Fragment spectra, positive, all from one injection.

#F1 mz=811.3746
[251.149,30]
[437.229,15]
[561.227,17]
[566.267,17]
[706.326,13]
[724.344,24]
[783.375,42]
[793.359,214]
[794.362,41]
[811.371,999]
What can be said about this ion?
No confident match or formula.

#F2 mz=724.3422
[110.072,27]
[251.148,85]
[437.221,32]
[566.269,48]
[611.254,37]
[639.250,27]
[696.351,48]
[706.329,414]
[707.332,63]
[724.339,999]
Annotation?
Ion C34H46N9O9+, likely [M+H]+ of C34H45N9O9; structure open.
Structure candidates for C34H45N9O9 [M+H]+, most likely first: CCC(C)C1NC(=O)C(Cc2cnc[nH]2)NC(=O)C(Cc2c[nH]c3ccccc23)NC(=O)C(CCC(=O)O)NC(=O)C(CO)NC(=O)C(C)NC1=O (in silico) 0.06; CC(C)CC1NC(=O)C(C)NC(=O)C(CO)NC(=O)C(CCC(=O)O)NC(=O)C(Cc2c[nH]c3ccccc23)NC(=O)C(Cc2cnc[nH]2)NC1=O (in silico) 0.04; something else 0.90
Peaks: 110.072 C5H8N3+; 251.148 C11H23O6+; 566.269 C28H36N7O6+; 611.254 C28H35N8O8+; 639.250 C29H35N8O9+; 706.329 C34H44N9O8+; 724.339 C34H46N9O9+ (precursor)

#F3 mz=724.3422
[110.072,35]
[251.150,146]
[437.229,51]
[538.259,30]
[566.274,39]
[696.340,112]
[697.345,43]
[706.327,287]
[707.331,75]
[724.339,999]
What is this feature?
Ion C34H46N9O9+, likely [M+H]+ of C34H45N9O9; structure open. Likely class: Carboxylic acids and derivatives.
Structure candidates for C34H45N9O9 [M+H]+, most likely first: CCC(C)C1NC(=O)C(Cc2cnc[nH]2)NC(=O)C(Cc2c[nH]c3ccccc23)NC(=O)C(CCC(=O)O)NC(=O)C(CO)NC(=O)C(C)NC1=O (in silico) 0.06; CC(C)CC1NC(=O)C(C)NC(=O)C(CO)NC(=O)C(CCC(=O)O)NC(=O)C(Cc2c[nH]c3ccccc23)NC(=O)C(Cc2cnc[nH]2)NC1=O (in silico) 0.04; something else 0.90
Peaks: 251.150 C12H19N4O2+; 437.229 C23H29N6O3+; 538.259 C23H36N7O8+; 706.327 C34H44N9O8+; 724.339 C34H46N9O9+ (precursor)

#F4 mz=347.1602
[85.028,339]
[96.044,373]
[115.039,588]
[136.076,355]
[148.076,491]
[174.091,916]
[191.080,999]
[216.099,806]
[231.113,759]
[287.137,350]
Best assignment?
Best ion formula, uncertain: C18H23N2O5+.
Peaks: 85.028 C4H5O2+; 96.044 C5H6NO+; 115.039 C5H7O3+; 136.076 C8H10NO+; 148.076 C9H10NO+; 174.091 C11H12NO+; 191.080 C10H11N2O2+; 231.113 C13H15N2O2+; 287.137 C16H19N2O3+

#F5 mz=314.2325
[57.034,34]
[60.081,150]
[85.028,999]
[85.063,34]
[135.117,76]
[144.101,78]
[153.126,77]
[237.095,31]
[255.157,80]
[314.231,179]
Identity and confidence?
Level 3: CAR 10:1 | C17H31NO4 | [M+H]+.
Peaks: 60.081 C3H10N+; 85.028 C4H5O2+; 135.117 C10H15+; 144.101 C7H14NO2+; 314.231 C17H32NO4+ (precursor)

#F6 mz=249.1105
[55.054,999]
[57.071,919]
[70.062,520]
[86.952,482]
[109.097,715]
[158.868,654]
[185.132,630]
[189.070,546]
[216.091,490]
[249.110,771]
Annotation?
Unassigned.

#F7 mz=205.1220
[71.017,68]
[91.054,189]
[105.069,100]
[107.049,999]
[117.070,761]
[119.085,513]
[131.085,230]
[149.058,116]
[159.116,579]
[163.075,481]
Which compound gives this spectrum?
Ion formula C13H17O2+; adduct and structure open.
Peaks: 91.054 C7H7+; 105.069 C8H9+; 107.049 C7H7O+; 117.070 C9H9+; 119.085 C9H11+; 131.085 C10H11+; 159.116 C12H15+; 163.075 C10H11O2+

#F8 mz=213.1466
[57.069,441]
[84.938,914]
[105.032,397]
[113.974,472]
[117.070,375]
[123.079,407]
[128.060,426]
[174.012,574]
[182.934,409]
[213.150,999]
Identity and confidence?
Unassigned.

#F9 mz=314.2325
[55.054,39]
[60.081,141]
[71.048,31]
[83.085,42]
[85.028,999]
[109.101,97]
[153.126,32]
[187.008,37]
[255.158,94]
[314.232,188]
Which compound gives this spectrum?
acylcarnitine; CAR 10:1; C17H31NO4; [M+H]+.
Peaks: 60.081 C3H10N+; 83.085 C6H11+; 85.028 C4H5O2+; 109.101 C8H13+; 255.158 C14H23O4+; 314.232 C17H32NO4+ (precursor)

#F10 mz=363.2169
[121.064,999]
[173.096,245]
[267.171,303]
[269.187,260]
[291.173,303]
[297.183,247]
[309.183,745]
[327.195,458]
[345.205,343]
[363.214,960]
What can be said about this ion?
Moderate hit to Hydrocortisone, CC12CCC(=O)C=C1CCC1C2C(O)CC2(C)C1CCC2(O)C(=O)CO; C21H30O5 as [M+H]+. The formula is firmer than the structure.
Peaks: 121.064 C8H9O+; 173.096 C12H13O+; 291.173 C21H23O+; 309.183 C21H25O2+; 327.195 C21H27O3+; 345.205 C21H29O4+; 363.214 C21H31O5+ (precursor)

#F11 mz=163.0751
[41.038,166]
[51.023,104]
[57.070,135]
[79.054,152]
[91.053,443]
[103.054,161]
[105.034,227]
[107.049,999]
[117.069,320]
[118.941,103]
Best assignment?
Ion formula C10H11O2+; adduct and structure open.
Peaks: 41.038 C3H5+; 51.023 C4H3+; 79.054 C6H7+; 91.053 C7H7+; 103.054 C8H7+; 105.034 C7H5O+; 107.049 C7H7O+; 117.069 C9H9+

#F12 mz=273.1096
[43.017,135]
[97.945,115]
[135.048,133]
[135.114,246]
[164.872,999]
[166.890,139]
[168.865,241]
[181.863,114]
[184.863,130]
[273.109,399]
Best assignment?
No confident match or formula.

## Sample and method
Sample origin: Homo sapiens
Acquired on: 6545 Q-TOF LC/MS
Title: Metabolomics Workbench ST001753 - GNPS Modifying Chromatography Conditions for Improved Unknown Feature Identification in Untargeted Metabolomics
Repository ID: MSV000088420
